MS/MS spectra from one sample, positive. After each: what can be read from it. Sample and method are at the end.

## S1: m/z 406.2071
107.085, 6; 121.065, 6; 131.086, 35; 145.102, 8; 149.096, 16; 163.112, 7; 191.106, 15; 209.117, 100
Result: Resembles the [M+NH4]+ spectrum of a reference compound (CC1=C(COC2OC(CO)C(O)C(O)C2O)C(C(CO)C(=O)O)CC1, m/z 380.1915); the precursor differs by +C2H2. Ion C18H32NO9+, neutral C18H28O9. The link is tentative.

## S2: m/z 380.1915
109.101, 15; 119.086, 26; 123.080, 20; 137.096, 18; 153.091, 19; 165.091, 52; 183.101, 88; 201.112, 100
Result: Ion C16H30NO9+, likely [M+NH4]+ of C16H26O9; structure open. (p = 0.99).

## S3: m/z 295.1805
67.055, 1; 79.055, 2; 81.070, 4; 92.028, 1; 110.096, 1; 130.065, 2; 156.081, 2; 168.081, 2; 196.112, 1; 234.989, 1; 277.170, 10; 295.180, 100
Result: [M+H]+, C19H22N2O, C=CC1CN2CCC1CC2C(O)c1ccnc2ccccc12, cinchonine [level 2].

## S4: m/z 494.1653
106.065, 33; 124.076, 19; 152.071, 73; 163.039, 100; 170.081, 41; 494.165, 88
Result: Best ion formula, uncertain: C23H28NO11+. (p = 0.83).

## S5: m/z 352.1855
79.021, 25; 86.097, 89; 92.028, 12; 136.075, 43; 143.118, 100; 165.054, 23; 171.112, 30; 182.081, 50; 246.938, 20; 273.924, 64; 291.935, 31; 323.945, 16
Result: Ion C17H26N3O5+, likely [M+H]+ of C17H25N3O5; structure open. (p = 0.98).
Ranked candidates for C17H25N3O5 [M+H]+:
  Gly-Leu-Tyr, CC(C)CC(NC(=O)CN)C(=O)NC(Cc1ccc(O)cc1)C(=O)O: 0.10
  Gly-Ile-Tyr, CCC(C)C(NC(=O)CN)C(=O)NC(Cc1ccc(O)cc1)C(=O)O: 0.05
  something else: 0.85

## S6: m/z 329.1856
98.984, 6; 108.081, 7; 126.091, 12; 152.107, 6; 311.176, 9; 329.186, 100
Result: Composition C19H25N2O3+; not identified further. (p = 0.94).

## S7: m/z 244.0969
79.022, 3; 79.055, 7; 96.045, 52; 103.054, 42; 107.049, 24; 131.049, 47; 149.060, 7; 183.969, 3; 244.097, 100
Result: Composition C14H14NO3+; not identified further. (p = 0.94).
Ranked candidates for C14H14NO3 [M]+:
  2-(3-hydroxypyridin-1-ium-1-yl)-3-phenylpropanoate, O=C(O)C(Cc1ccccc1)[n+]1cccc(O)c1: 0.30
  something else: 0.70

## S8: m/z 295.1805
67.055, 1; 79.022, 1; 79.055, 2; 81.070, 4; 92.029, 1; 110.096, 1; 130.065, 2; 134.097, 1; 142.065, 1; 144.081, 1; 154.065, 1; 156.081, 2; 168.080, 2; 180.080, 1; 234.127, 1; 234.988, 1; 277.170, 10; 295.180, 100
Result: Fragment formulas: 277.170 C19H21N2+, 168.080 C12H10N+, 81.070 C6H9+, 79.055 C6H7+. cinchonine, C19H22N2O, [M+H]+, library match (level 2). SMILES n1ccc(C(O)C2CC3CCN2CC3C=C)c2ccccc12.

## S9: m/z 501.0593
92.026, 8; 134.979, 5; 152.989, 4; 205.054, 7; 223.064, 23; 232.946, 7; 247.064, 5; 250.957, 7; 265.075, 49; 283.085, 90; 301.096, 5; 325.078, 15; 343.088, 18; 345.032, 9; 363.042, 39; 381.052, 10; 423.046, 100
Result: Unassigned.

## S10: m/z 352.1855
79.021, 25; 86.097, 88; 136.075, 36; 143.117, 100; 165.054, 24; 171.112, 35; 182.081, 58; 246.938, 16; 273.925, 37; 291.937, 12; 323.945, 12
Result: Fragments: 182.081 C9H12NO3+, 143.117 C7H15N2O+, 86.097 C5H12N+. Ion C17H26N3O5+, likely [M+H]+ of C17H25N3O5; structure open. (p = 0.98).
Ranked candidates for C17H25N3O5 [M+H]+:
  Gly-Leu-Tyr, CC(C)CC(NC(=O)CN)C(=O)NC(Cc1ccc(O)cc1)C(=O)O: 0.10
  Gly-Ile-Tyr, CCC(C)C(NC(=O)CN)C(=O)NC(Cc1ccc(O)cc1)C(=O)O: 0.05
  something else: 0.85

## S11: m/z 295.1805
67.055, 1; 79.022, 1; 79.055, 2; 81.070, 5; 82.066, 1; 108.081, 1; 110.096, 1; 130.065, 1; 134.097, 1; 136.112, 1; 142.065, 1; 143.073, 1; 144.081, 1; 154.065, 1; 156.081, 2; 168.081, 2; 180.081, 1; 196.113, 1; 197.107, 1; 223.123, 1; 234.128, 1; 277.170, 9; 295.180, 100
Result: Putatively cinchonine (C19H22N2O, [M+H]+): C=CC1CN2CCC1CC2C(O)c1ccnc2ccccc12.

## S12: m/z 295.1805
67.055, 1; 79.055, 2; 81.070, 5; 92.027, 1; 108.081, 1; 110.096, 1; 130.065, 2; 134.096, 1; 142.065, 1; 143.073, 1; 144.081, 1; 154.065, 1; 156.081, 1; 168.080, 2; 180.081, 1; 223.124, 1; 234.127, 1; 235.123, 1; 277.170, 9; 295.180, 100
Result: Neutral losses: H2O (water) to 277.170. [M+H]+ of cinchonine (C19H22N2O); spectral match. C=CC1CN2CCC1CC2C(O)c1ccnc2ccccc12.

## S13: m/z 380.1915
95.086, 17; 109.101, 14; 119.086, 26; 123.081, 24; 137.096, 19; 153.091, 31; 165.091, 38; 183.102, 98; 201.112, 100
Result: Ion C16H30NO9+, likely [M+NH4]+ of C16H26O9; structure open. Likely class: Prenol lipids. (p = 0.99).

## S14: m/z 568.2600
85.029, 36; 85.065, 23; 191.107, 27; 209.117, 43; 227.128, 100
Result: Ion C24H42NO14+, likely [M+NH4]+ of C24H38O14; structure open. (p = 0.97).

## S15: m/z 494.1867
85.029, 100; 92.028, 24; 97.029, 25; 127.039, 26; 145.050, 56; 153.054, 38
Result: Ion C20H32NO13+, likely [M+NH4]+ of C20H28O13; structure open. (p = 0.97).
Ranked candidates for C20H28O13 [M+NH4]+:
  COC(=O)c1ccc(OC2OC(CO)C(O)C(O)C2OC2OC(CO)C(O)C(O)C2O)cc1: 0.09
  COC(=O)c1ccc(OC2OC(CO)C(OC3OC(CO)C(O)C(O)C3O)C(O)C2O)cc1: 0.07
  COC(=O)c1ccccc1OC1OC(COC2OC(CO)C(O)C(O)C2O)C(O)C(O)C1O (in silico): 0.07
  COC(=O)c1ccccc1OC1OC(CO)C(O)C(O)C1OC1OC(CO)C(O)C(O)C1O: 0.04
  COC(=O)c1ccccc1OC1OC(CO)C(OC2OC(CO)C(O)C(O)C2O)C(O)C1O: 0.03
  something else: 0.70

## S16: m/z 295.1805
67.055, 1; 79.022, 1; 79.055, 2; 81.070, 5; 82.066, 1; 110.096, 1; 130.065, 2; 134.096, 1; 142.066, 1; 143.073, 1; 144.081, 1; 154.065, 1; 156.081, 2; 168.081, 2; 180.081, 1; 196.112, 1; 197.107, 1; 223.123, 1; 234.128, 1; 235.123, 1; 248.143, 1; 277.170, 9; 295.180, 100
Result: Neutral losses: H2O (water) to 277.170. Level 2: cinchonine | C19H22N2O | [M+H]+ | OC(c1ccnc2ccccc12)C1CC2CCN1CC2C=C.

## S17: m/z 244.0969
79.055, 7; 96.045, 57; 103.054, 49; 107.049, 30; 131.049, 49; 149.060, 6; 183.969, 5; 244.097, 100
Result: Composition C14H14NO3+; not identified further. (p = 0.94).
Ranked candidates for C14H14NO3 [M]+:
  2-(3-hydroxypyridin-1-ium-1-yl)-3-phenylpropanoate, O=C(O)C(Cc1ccccc1)[n+]1cccc(O)c1: 0.30
  something else: 0.70

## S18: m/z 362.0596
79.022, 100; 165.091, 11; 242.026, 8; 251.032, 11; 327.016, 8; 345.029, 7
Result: Level 4: C16H13FN3O4S+.
